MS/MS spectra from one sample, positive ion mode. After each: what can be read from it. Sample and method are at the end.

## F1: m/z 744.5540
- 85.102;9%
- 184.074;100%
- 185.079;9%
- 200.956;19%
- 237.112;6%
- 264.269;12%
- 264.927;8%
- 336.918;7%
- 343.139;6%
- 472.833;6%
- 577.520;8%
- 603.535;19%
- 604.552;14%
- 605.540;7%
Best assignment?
Ion formula C41H79NO8P+; adduct and structure open. Class: Glycerophospholipids. Observed at 389 s.
Fragment ions: 85.102 C6H13+ | 184.074 C5H15NO4P+ | 237.112 C13H17O4+ | 264.269 C18H34N+ | 577.520 C37H69O4+ | 603.535 C39H71O4+

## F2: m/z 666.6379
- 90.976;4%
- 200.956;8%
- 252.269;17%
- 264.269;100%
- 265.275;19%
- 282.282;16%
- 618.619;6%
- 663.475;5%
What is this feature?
C42H84NO4+; most likely C42H83NO4 as [M+H]+. No structure assigned. Class: Sphingolipids. Observed at 401 s.
Fragment ions: 252.269 C17H34N+ | 264.269 C18H34N+ | 618.619 C41H80NO2+ (CH4O2 lost)

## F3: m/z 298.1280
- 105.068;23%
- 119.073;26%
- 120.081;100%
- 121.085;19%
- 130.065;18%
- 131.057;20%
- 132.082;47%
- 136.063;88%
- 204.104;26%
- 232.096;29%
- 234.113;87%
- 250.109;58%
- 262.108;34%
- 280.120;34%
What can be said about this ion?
C14H20NO6+; most likely C14H19NO6 as [M+H]+. No structure assigned. Observed at 79 s.
Fragment ions: 119.073 C8H9N+• | 120.081 C8H10N+ | 130.065 C9H8N+ | 132.082 C9H10N+ | 232.096 C13H14NO3+ (CH6O3 lost) | 234.113 C13H16NO3+ (CH2O2 + H2O lost) | 262.108 C14H16NO4+ (2 H2O lost)
Ranked candidates for C14H19NO6 [M+H]+: 22% O=C(O)C(Cc1ccccc1)NCC(=O)C(O)C(O)CO | 10% O=C(O)C(Cc1ccccc1)NCC1(O)OCC(O)C1O | 3% O=CC(NC(Cc1ccccc1)C(=O)O)C(O)C(O)CO (in silico) | 65% none of these

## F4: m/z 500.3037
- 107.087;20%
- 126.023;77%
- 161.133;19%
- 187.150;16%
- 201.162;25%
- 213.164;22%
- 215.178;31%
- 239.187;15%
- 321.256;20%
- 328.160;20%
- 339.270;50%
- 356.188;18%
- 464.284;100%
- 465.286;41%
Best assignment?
[M+H]+ of C26H45NO6S. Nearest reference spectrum Taurodeoxycholic acid, CC(CCC(=O)NCCS(=O)(=O)O)C1CCC2C3CCC4CC(O)CCC4(C)C3CC(O)C12C; the fit is partial, so an isomer is as likely. The spectrum does not separate it from Taurochenodeoxycholic acid (CC(CCC(=O)NCCS(=O)(=O)O)C1CCC2C3C(O)CC4CC(O)CCC4(C)C3CCC12C). (Lipids and lipid-like molecules / Steroids and steroid derivatives). Observed at 284 s.
Fragment ions: 126.023 C2H8NO3S+ | 213.164 C16H21+ | 215.178 C16H23+ | 321.256 C24H33+ | 356.188 C18H30NO4S+ | 464.284 C26H42NO4S+ (2 H2O lost)

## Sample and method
MS platform: maXis
Medium: fecal culture medium with bile salts
Run type: medium control
Strain: Clostridiales sp. F0540
Extract: methanol
Time: 72 h anaerobic incubation
Method: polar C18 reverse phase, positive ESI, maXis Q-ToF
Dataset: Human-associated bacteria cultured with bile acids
